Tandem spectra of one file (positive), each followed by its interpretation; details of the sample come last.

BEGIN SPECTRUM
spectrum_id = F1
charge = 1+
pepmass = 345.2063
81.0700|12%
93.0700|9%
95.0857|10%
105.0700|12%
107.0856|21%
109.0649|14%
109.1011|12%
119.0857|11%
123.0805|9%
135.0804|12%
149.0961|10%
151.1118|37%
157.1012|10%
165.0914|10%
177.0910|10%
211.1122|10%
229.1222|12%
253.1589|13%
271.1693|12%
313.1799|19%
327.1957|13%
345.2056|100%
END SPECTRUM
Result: Formula only (level 4): C21H28O4, [M+H]+. Retention 9.3 min.
Peaks: 81.0700 C6H9+; 93.0700 C7H9+; 95.0857 C7H11+; 105.0700 C8H9+; 107.0856 C8H11+; 109.0649 C7H9O+; 109.1011 C8H13+; 119.0857 C9H11+; 123.0805 C8H11O+; 135.0804 C9H11O+; 149.0961 C10H13O+; 151.1118 C10H15O+; 157.1012 C12H13+; 165.0914 C10H13O2+; 177.0910 C11H13O2+; 211.1122 C15H15O+; 229.1222 C15H17O2+; 253.1589 C18H21O+; 271.1693 C18H23O2+; 313.1799 C20H25O3+; 327.1957 C21H27O3+; 345.2056 C21H29O4+ (precursor)

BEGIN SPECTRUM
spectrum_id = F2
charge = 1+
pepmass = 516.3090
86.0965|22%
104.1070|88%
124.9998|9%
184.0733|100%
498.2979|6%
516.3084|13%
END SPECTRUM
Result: Level 3: LPC 18:4 | C26H46NO7P | [M+H]+. Retention 9.3 min.
Peaks: 86.0965 C5H12N+; 104.1070 C5H14NO+; 124.9998 C2H6O4P+; 184.0733 C5H15NO4P+; 498.2979 C26H45NO6P+; 516.3084 C26H47NO7P+ (precursor)

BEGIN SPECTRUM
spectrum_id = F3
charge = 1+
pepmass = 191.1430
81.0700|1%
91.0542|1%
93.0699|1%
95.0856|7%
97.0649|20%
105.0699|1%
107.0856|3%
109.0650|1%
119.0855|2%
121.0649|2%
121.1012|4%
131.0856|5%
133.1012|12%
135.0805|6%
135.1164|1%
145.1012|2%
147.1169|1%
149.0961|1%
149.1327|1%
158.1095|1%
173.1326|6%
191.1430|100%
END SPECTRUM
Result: Ion formula C13H19O+; adduct and structure open. (p = 1.00). Retention 9.3 min.
Peaks: 93.0699 C7H9+; 95.0856 C7H11+; 97.0649 C6H9O+; 105.0699 C8H9+; 107.0856 C8H11+; 109.0650 C7H9O+; 119.0855 C9H11+; 121.0649 C8H9O+; 131.0856 C10H11+; 135.0805 C9H11O+; 145.1012 C11H13+; 147.1169 C11H15+; 149.0961 C10H13O+; 149.1327 C11H17+; 173.1326 C13H17+; 191.1430 C13H19O+ (precursor)

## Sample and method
Source given for the study: Ocean Environmental Samples
MS platform: Q Exactive
Study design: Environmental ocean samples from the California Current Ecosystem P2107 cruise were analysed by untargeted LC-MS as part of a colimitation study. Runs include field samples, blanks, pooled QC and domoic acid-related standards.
Method: Q Exactive
Study: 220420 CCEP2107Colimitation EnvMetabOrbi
